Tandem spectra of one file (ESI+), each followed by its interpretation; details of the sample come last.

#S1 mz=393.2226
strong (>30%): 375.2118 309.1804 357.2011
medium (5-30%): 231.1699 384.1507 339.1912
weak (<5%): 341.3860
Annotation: Likely formula C17H32N2O8 ([M+H]+, ion C17H33N2O8+). Confidence 0.93. Eluted at 245 s.
Assigned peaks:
- 231.1699 = C11H23N2O3+ (C6H10O5 lost)
- 309.1804 = C16H25N2O4+ (CH8O4 lost)
- 339.1912 = C17H27N2O5+ (3 H2O lost)
- 357.2011 = C17H29N2O6+ (2 H2O lost)
- 375.2118 = C17H31N2O7+ (H2O lost)

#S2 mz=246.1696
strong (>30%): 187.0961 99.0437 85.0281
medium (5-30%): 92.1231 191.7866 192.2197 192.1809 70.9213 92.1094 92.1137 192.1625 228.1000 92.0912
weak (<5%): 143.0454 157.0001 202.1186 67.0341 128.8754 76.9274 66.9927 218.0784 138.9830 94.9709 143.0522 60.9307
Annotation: The ion is C12H24NO4+. Confidence 0.99. Eluted at 279 s.
Assigned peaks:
- 85.0281 = C4H5O2+ (C8H19NO2 lost)
- 99.0437 = C5H7O2+ (C7H17NO2 lost)
- 187.0961 = C9H15O4+ (C3H9N lost)

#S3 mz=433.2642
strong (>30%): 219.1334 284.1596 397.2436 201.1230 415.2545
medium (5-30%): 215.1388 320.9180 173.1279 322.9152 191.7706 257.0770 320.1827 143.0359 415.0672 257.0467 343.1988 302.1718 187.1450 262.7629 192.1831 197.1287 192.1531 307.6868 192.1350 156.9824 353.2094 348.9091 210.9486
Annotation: Likely formula C19H36N4O7 ([M+H]+, ion C19H37N4O7+). Likely class: Polypeptides. Confidence 0.91. Eluted at 304 s.
Assigned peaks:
- 143.0359 = C9H5NO+•
- 173.1279 = C8H17N2O2+
- 197.1287 = C10H17N2O2+
- 201.1230 = C9H17N2O3+
- 215.1388 = C10H19N2O3+
- 219.1334 = C9H19N2O4+
- 284.1596 = C13H22N3O4+ (C6H15NO3 lost)
- 343.1988 = C17H29NO6+•
- 397.2436 = C19H33N4O5+ (2 H2O lost)
- 415.2545 = C19H35N4O6+ (H2O lost)

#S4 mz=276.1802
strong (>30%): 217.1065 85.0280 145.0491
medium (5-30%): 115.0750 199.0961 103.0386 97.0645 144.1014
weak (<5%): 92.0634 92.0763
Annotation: Fragments are those of a acylcarnitine. Mass fits CAR 6:0;O, C13H25NO5, as [M+H]+. Eluted at 219 s.
Assigned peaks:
- 85.0280 = C4H5O2+ (C9H21NO3 lost)
- 97.0645 = C6H9O+ (C7H17NO4 lost)
- 103.0386 = C4H7O3+ (C9H19NO2 lost)
- 115.0750 = C6H11O2+ (C7H15NO3 lost)
- 144.1014 = C7H14NO2+ (C6H12O3 lost)
- 145.0491 = C6H9O4+ (C7H17NO lost)
- 199.0961 = C10H15O4+ (C3H11NO lost)
- 217.1065 = C10H17O5+ (C3H9N lost)

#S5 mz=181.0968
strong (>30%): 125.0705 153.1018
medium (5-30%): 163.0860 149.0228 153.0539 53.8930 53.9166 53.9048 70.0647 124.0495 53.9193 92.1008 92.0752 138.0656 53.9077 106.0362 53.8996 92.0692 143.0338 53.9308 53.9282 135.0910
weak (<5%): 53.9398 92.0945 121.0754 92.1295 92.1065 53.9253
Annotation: The ion is C9H13N2O2+. Confidence 0.98. Eluted at 120 s.
Assigned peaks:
- 70.0647 = C4H8N+ (C5H5NO2 lost)
- 121.0754 = C7H9N2+ (C2H4O2 lost)
- 125.0705 = C6H9N2O+ (C3H4O lost)
- 135.0910 = C8H11N2+ (CH2O2 lost)
- 153.1018 = C8H13N2O+ (CO lost)
- 163.0860 = C9H11N2O+ (H2O lost)

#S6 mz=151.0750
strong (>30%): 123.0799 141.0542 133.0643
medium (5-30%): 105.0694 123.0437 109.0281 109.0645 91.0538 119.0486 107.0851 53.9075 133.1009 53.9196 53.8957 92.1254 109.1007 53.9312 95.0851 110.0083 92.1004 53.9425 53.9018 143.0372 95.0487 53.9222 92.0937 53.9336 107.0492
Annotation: The ion is C9H11O2+. Confidence 0.98. Eluted at 304 s.
Assigned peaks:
- 91.0538 = C7H7+ (C2H4O2 lost)
- 95.0487 = C6H7O+ (C3H4O lost)
- 95.0851 = C7H11+ (C2O2 lost)
- 105.0694 = C8H9+ (CH2O2 lost)
- 107.0492 = C7H7O+ (C2H4O lost)
- 107.0851 = C8H11+ (CO2 lost)
- 109.0281 = C6H5O2+ (C3H6 lost)
- 109.0645 = C7H9O+ (C2H2O lost)
- 119.0486 = C8H7O+ (CH4O lost)
- 123.0437 = C7H7O2+ (C2H4 lost)
- 123.0799 = C8H11O+ (CO lost)
- 133.0643 = C9H9O+ (H2O lost)

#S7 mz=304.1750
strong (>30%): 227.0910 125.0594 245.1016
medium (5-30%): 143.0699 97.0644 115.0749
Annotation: The ion is C14H26NO6+. Confidence 1.00. Eluted at 231 s.
Assigned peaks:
- 97.0644 = C6H9O+
- 115.0749 = C6H11O2+ (C8H15NO4 lost)
- 125.0594 = C7H9O2+ (C7H17NO4 lost)
- 143.0699 = C7H11O3+ (C7H15NO3 lost)
- 227.0910 = C11H15O5+ (C3H11NO lost)
- 245.1016 = C11H17O6+ (C3H9N lost)

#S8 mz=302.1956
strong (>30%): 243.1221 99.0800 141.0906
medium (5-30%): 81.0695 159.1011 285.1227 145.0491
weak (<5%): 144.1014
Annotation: The ion is C15H28NO5+. Confidence 1.00. Eluted at 309 s.
Assigned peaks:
- 81.0695 = C6H9+
- 99.0800 = C6H11O+
- 141.0906 = C8H13O2+ (C7H15NO3 lost)
- 144.1014 = C7H14NO2+ (C8H14O3 lost)
- 145.0491 = C6H9O4+ (C9H19NO lost)
- 159.1011 = C8H15O3+ (C7H13NO2 lost)
- 243.1221 = C12H19O5+ (C3H9N lost)

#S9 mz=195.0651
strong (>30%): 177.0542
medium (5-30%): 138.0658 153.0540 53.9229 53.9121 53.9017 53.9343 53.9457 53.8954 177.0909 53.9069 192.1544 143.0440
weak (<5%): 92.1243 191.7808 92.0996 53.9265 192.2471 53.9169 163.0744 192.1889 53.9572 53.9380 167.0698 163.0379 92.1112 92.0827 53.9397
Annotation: The ion is C10H11O4+. Confidence 1.00. Eluted at 296 s.
Assigned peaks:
- 153.0540 = C8H9O3+ (C2H2O lost)
- 167.0698 = C9H11O3+ (CO lost)
- 177.0542 = C10H9O3+ (H2O lost)

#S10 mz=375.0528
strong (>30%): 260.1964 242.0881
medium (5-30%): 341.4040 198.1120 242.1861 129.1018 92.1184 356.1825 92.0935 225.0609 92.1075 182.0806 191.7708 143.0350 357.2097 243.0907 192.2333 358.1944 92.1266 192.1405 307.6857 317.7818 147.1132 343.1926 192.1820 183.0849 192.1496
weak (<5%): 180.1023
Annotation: No annotation. Eluted at 78 s.

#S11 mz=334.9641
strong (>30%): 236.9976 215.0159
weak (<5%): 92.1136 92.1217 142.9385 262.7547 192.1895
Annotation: Unassigned. Eluted at 68 s.

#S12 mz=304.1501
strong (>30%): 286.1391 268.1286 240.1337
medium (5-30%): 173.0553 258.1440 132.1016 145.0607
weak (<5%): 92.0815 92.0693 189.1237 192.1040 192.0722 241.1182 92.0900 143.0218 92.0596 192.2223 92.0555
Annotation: Likely formula C12H21N3O6 ([M+H]+, ion C12H22N3O6+). Confidence 0.97. Eluted at 227 s.
Assigned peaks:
- 132.1016 = C6H14NO2+ (C6H8N2O4 lost)
- 145.0607 = C5H9N2O3+ (C7H13NO3 lost)
- 173.0553 = C6H9N2O4+ (C6H13NO2 lost)
- 240.1337 = C11H18N3O3+ (CH2O2 + H2O lost)
- 258.1440 = C11H20N3O4+ (CH2O2 lost)
- 268.1286 = C12H18N3O4+ (2 H2O lost)
- 286.1391 = C12H20N3O5+ (H2O lost)

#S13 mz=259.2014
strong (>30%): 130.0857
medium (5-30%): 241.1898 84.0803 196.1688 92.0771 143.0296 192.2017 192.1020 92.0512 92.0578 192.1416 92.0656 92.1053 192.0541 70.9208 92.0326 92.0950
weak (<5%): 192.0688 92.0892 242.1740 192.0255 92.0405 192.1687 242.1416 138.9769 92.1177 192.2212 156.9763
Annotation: Likely formula C13H26N2O3 ([M+H]+, ion C13H27N2O3+). Likely class: Carboxylic acids and derivatives. Confidence 0.96. Eluted at 217 s.
Assigned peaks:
- 84.0803 = C5H10N+ (C8H17NO3 lost)
- 130.0857 = C6H12NO2+ (C7H15NO lost)
- 196.1688 = C12H22NO+ (CH5NO2 lost)
- 241.1898 = C13H25N2O2+ (H2O lost)
- 242.1740 = C13H24NO3+ (NH3 lost)

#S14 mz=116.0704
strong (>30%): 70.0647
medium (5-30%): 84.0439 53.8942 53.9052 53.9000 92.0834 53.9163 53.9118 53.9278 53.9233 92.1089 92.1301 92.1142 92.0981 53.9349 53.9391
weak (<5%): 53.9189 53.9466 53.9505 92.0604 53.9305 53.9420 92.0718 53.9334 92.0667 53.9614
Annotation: Likely formula C5H9NO2 ([M+H]+, ion C5H10NO2+). Confidence 0.96. Eluted at 146 s.
Possible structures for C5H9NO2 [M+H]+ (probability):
- 0.42 Proline, O=C(O)C1CCCN1
- 0.03 2-(prop-1-enylamino)acetic acid, CC=CNCC(=O)O
- 0.55 none of these
Assigned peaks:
- 70.0647 = C4H8N+ (CH2O2 lost)
- 84.0439 = C4H6NO+ (CH4O lost)

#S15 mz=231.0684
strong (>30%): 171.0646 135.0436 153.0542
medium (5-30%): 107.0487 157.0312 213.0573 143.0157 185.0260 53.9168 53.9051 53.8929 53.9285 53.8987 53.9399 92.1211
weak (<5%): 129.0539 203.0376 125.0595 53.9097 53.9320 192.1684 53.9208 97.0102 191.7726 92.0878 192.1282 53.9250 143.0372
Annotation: Tentative composition C10H15O4S+. Confidence 0.56. Eluted at 192 s.
Assigned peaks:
- 107.0487 = C7H7O+ (C3H8O3S lost)
- 125.0595 = C7H9O2+ (C3H6O2S lost)
- 129.0539 = C6H9O3+ (C4H6OS lost)
- 135.0436 = C8H7O2+ (C2H8O2S lost)
- 143.0157 = C6H7O2S+ (C4H8O2 lost)
- 153.0542 = C8H9O3+ (C2H6OS lost)
- 157.0312 = C7H9O2S+ (C3H6O2 lost)
- 171.0646 = C8H11O4+ (C2H4S lost)
- 185.0260 = C8H9O3S+ (C2H6O lost)
- 203.0376 = C8H11O4S+ (C2H4 lost)
- 213.0573 = C10H13O3S+ (H2O lost)

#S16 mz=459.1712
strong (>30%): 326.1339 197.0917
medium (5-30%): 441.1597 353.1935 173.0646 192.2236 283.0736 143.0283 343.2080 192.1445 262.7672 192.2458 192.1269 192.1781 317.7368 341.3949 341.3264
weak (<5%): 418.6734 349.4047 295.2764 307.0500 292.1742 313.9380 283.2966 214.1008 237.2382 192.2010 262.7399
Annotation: No confident match or formula. Eluted at 191 s.

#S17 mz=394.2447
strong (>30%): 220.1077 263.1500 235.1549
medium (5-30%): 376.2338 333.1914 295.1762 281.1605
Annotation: The ion is C19H32N5O4+. Likely class: Carboxylic acids and derivatives. Confidence 0.99. Eluted at 315 s.
Assigned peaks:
- 220.1077 = C11H14N3O2+ (C8H18N2O2 lost)
- 235.1549 = C12H19N4O+ (C7H13NO3 lost)
- 263.1500 = C13H19N4O2+ (C6H13NO2 lost)
- 281.1605 = C13H21N4O3+ (C6H11NO lost)
- 295.1762 = C14H23N4O3+ (C5H9NO lost)
- 333.1914 = C17H25N4O3+ (C2H7NO lost)
- 376.2338 = C19H30N5O3+ (H2O lost)

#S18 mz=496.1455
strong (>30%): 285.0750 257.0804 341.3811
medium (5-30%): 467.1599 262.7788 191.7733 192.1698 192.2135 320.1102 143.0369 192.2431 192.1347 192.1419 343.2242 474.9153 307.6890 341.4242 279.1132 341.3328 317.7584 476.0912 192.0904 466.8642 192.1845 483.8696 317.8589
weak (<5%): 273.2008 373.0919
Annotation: Not annotated. Eluted at 267 s.

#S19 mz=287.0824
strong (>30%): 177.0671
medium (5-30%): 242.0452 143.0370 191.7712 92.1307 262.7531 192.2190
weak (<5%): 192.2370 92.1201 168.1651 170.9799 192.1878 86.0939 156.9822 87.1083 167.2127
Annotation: No annotation. Eluted at 70 s.

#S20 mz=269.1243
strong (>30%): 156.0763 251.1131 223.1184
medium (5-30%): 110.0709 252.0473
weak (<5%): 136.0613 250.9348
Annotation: Likely formula C11H16N4O4 ([M+H]+, ion C11H17N4O4+). Likely class: Carboxylic acids and derivatives. Confidence 0.95. Eluted at 62 s.
Possible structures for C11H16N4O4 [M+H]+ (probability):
- 0.06 Hydroxyprolyl-Histidine, O=C(O)C(Cc1cnc[nH]1)NC(=O)C1CC(O)CN1
- 0.04 N-Acetyl-L-carnosine, CC(=O)NCCC(=O)NC(Cc1cnc[nH]1)C(=O)O
- 0.90 none of these
Assigned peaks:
- 110.0709 = C5H8N3+ (C6H9NO4 lost)
- 156.0763 = C6H10N3O2+ (C5H7NO2 lost)
- 223.1184 = C10H15N4O2+ (CH2O2 lost)
- 251.1131 = C11H15N4O3+ (H2O lost)

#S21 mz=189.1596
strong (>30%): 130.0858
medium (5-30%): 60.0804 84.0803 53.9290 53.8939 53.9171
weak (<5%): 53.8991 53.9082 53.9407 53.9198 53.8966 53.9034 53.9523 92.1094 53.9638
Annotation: The ion is C9H21N2O2+. Likely class: Carboxylic acids and derivatives. Confidence 1.00. Eluted at 55 s.
Possible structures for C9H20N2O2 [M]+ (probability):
- 0.42 Nepsilon,nepsilon,nepsilon-trimethyllysine, C[N+](C)(C)CCCCC(N)C(=O)[O-]
- 0.58 none of these
Assigned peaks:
- 60.0804 = C3H10N+ (C6H11NO2 lost)
- 84.0803 = C5H10N+ (C4H11NO2 lost)
- 130.0858 = C6H12NO2+ (C3H9N lost)

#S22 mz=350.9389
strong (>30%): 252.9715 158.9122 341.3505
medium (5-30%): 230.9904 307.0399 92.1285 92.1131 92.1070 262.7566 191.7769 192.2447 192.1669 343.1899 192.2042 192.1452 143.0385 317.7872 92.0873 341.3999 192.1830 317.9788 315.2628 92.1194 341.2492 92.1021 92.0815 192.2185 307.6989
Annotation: No confident match or formula. Eluted at 68 s.

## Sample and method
Organism or sample type: Homo sapiens
Acquired on: LTQ Orbitrap
Sample: material: urine; time: 24 h; treatment: blueberry (Vaccinium corymbosum) supplement; method: positive ionization, DDA, LTQ Orbitrap
Project: FBMN Bilberry Blueberry Intervention Human Trial Urine
MassIVE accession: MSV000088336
